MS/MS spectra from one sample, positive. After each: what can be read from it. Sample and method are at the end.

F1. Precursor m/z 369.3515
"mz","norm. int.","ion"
"67.055","30","C5H7+"
"69.070","27","C5H9+"
"81.070","62","C6H9+"
"83.086","24","C6H11+"
"93.070","28","C7H9+"
"95.086","53","C7H11+"
"105.070","28","C8H9+"
"107.086","22","C8H11+"
"109.101","42","C8H13+"
"119.086","27","C9H11+"
"135.117","33","C10H15+"
"147.116","47","C11H15+"
"161.132","46","C12H17+"
"369.350","100","precursor"
Call: The ion is C27H45+. Observed at 2.5 min.
Chance of each structure: 18% Cholestan-3-One, CC(C)CCCC(C)C1CCC2C3CCC4CC(=O)CCC4(C)C3CCC12C as [M+H-H2O]+; 7% 5-beta-cholestan-3-beta,6-beta-diol, CC(C)CCCC(C)C1CCC2C3CC(O)C4CC(O)CCC4(C)C3CCC12C as [M+H-2H2O]+; 6% 5beta-cholestane-3alpha,7alpha-diol, CC(C)CCCC(C)C1CCC2C3C(O)CC4CC(O)CCC4(C)C3CCC12C as [M+H-2H2O]+; 6% 5alpha-Hydroxycholesterol, CC(C)CCCC(C)C1CCC2C3CCC4(O)CC(O)CCC4(C)C3CCC12C as [M+H-2H2O]+; 5% CC(C)CCCC(C)C1CCC2C3CCC4CC(O)CC(O)C4(C)C3CCC12C as [M+H-2H2O]+; 58% none of these

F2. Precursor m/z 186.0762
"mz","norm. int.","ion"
"70.066","31","C4H8N+"
"84.045","62","C4H6NO+"
"84.960","66",""
"85.029","60","C4H5O2+"
"88.022","30",""
"112.076","51","C6H10NO+ (loss of C2H2O3)"
"114.055","68","C5H8NO2+ (loss of C3H4O2)"
"114.956","34",""
"116.972","60",""
"117.980","41",""
"126.055","100","C6H8NO2+ (loss of C2H4O2)"
"140.070","89","C7H10NO2+ (loss of CH2O2)"
"142.123","36",""
"186.076","48","precursor"
Call: The ion is C8H12NO4+. Observed at 2.6 min.

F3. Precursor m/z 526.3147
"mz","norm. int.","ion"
"57.071","30","C4H9+"
"60.045","16","C2H6NO+"
"71.086","24","C5H11+"
"81.070","14","C6H9+"
"85.102","12","C6H13+"
"88.040","100","C3H6NO2+"
"95.086","12","C7H11+"
"98.984","39","H4O4P+"
"106.050","40","C3H8NO3+"
"155.010","32","C3H8O5P+"
"341.304","100",""
"342.308","21",""
"354.299","9",""
"421.270","25",""
Call: [M+H]+ of LPS 18:0, C24H48NO9P. Observed at 2.6 min.

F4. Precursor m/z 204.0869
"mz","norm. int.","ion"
"60.045","100","C2H6NO+"
"81.034","15","C5H5O+"
"84.045","15","C4H6NO+"
"85.029","7","C4H5O2+"
"86.097","8","C5H12N+"
"91.055","8","C7H7+"
"105.070","10",""
"125.006","19",""
"126.055","15","C6H8NO2+ (loss of C2H6O3)"
"144.066","8","C6H10NO3+ (loss of C2H4O2)"
"184.133","7",""
"185.042","11",""
"186.050","40",""
"204.086","16","precursor"
Call: The ion is C8H14NO5+. Observed at 2.7 min.
Chance of each structure for C8H15NO6 [M+H-H2O]+: 7% N-Acetyl-glucopyranosylamine, CC(=O)NC1OC(CO)C(O)C(O)C1O; 3% N-acetylglucosamine, CC(=O)NC1C(O)OC(CO)C(O)C1O; 90% none of these

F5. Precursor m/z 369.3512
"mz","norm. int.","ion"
"67.055","33","C5H7+"
"69.070","27","C5H9+"
"81.070","65","C6H9+"
"83.086","24","C6H11+"
"93.070","28","C7H9+"
"95.086","59","C7H11+"
"105.070","34","C8H9+"
"107.086","27","C8H11+"
"109.101","48","C8H13+"
"119.086","27","C9H11+"
"135.117","39","C10H15+"
"147.117","54","C11H15+"
"161.133","45","C12H17+"
"369.351","100","precursor"
Call: The ion is C27H45+. Class: Steroids and steroid derivatives. Observed at 2.7 min.

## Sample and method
Acquired on: Q Exactive Plus
Study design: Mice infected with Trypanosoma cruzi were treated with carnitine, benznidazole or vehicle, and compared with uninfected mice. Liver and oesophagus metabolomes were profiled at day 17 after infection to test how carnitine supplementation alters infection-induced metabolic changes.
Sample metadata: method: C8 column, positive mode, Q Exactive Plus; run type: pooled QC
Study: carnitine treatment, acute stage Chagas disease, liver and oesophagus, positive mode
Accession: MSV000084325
